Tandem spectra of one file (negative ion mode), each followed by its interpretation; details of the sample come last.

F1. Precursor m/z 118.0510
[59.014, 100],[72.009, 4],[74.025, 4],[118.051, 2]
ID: Ion C4H8NO3-, likely [M-H]- of C4H9NO3; structure open. Elutes at 661 s. Energy setting: 40.
Assigned peaks: 59.014 C2H3O2- loss of C2H5NO; 74.025 C2H4NO2- loss of C2H4O; 118.051 precursor
Ranked candidates for C4H9NO3 [M-H]-: threonine, CC(O)C(N)C(=O)O, p=44%; N-hydroxy-N-(2-hydroxyethyl)acetamide, CC(=O)N(O)CCO, p=9%; .gamma.-Amino-.beta.-hydroxybutyric acid, NCC(O)CC(=O)O, p=8%; N-ethoxy-N-hydroxyacetamide, CCON(O)C(C)=O, p=8%; N-hydroxy-N-(1-hydroxyethyl)acetamide, CC(=O)N(O)C(C)O, p=5%; something else, p=26%

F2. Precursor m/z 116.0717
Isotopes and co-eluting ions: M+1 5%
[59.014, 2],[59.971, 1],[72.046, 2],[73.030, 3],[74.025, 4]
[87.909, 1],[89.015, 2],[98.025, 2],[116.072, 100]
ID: Ion formula C5H10NO2-; adduct and structure open. Elutes at 665 s. Energy setting: 40.
Assigned peaks: 59.014 C2H3O2- loss of C3H7N; 72.046 C3H6NO- loss of C2H4O; 73.030 C3H5O2- loss of C2H5N; 74.025 C2H4NO2- loss of C3H6; 116.072 precursor

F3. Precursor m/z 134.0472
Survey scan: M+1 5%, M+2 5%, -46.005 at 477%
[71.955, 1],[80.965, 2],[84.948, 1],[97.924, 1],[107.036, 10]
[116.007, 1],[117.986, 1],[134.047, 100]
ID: Ion formula C5H4N5-; adduct and structure open. Elutes at 667 s. Energy setting: 40.
Assigned peaks: 107.036 C4H3N4- loss of HCN; 134.047 precursor

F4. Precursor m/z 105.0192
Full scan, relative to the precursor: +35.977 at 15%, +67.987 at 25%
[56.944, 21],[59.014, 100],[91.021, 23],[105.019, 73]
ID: Ion formula C3H5O4-; adduct and structure open. Elutes at 669 s. Energy setting: 40.
Assigned peaks: 59.014 C2H3O2- loss of CH2O2; 105.019 precursor

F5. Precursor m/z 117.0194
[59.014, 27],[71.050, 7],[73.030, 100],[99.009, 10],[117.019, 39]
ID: Ion formula C4H5O4-; adduct and structure open. Elutes at 669 s. Energy setting: 40.
Assigned peaks: 59.014 C2H3O2- loss of C2H2O2; 73.030 C3H5O2- loss of CO2; 99.009 C4H3O3- loss of H2O; 117.019 precursor

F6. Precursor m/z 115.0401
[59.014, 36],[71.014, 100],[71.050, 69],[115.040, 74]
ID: Ion C5H7O3-, likely [M-H]- of C5H8O3; structure open. Elutes at 669 s. Energy setting: 40.
Assigned peaks: 59.014 C2H3O2- loss of C3H4O; 71.014 C3H3O2- loss of C2H4O; 71.050 C4H7O- loss of CO2; 115.040 precursor
Ranked candidates for C5H8O3 [M-H]-: 5-oxopentanoate, O=CCCCC(=O)O, p=22%; something else, p=78%

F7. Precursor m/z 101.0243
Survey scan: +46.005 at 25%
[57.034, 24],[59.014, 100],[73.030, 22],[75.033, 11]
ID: Ion C4H5O3-, likely [M-H]- of C4H6O3; structure open. Elutes at 671 s. Energy setting: 40.
Assigned peaks: 57.034 C3H5O- loss of CO2; 59.014 C2H3O2- loss of C2H2O; 73.030 C3H5O2- loss of CO
Ranked candidates for C4H6O3 [M-H]-: Acetic anhydride, CC(=O)OC(C)=O, p=20%; 3,4-dihydroxybut-3-en-2-one, CC(=O)C(O)=CO, p=17%; Methyl pyruvate, COC(=O)C(C)=O, p=4%; something else, p=59%

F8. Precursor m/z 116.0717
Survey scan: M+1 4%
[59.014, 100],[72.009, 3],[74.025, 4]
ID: Ion formula C5H10NO2-; adduct and structure open. Elutes at 673 s. Energy setting: 40.
Assigned peaks: 59.014 C2H3O2- loss of C3H7N

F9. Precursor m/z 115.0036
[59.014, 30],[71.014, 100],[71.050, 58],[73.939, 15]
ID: Ion formula C4H3O4-; adduct and structure open. Elutes at 673 s. Energy setting: 40.
Assigned peaks: 59.014 C2H3O2- loss of C2O2; 71.014 C3H3O2- loss of CO2

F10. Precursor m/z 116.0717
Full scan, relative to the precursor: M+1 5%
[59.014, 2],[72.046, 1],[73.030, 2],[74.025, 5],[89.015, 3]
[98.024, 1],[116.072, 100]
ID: Ion formula C5H10NO2-; adduct and structure open. Elutes at 677 s. Energy setting: 40.
Assigned peaks: 59.014 C2H3O2- loss of C3H7N; 72.046 C3H6NO- loss of C2H4O; 73.030 C3H5O2- loss of C2H5N; 74.025 C2H4NO2- loss of C3H6; 116.072 precursor

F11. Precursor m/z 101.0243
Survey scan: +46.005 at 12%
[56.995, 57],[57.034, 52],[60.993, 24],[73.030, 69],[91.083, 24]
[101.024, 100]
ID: Ion C4H5O3-, likely [M-H]- of C4H6O3; structure open. Elutes at 679 s. Energy setting: 40.
Assigned peaks: 57.034 C3H5O- loss of CO2; 60.993 CHO3- loss of C3H4; 73.030 C3H5O2- loss of CO; 101.024 precursor
Ranked candidates for C4H6O3 [M-H]-: 2-Oxobutyric acid, CCC(=O)C(=O)O, p=48%; something else, p=52%

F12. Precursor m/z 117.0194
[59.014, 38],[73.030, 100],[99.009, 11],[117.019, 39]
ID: Ion formula C4H5O4-; adduct and structure open. Elutes at 681 s. Energy setting: 40.
Assigned peaks: 59.014 C2H3O2- loss of C2H2O2; 73.030 C3H5O2- loss of CO2; 99.009 C4H3O3- loss of H2O; 117.019 precursor

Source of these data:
Species: Homo sapiens
Mass spectrometer: Thermo Q Exactive Plus Orbitrap
Material: tumor-infiltrating myeloid cells
Clinical group: glioblastoma
Sample: treatment: Tumor; chromatography: HILIC; Water''s Xbridge amide (100 x 3mm, 3.5 um)
Title: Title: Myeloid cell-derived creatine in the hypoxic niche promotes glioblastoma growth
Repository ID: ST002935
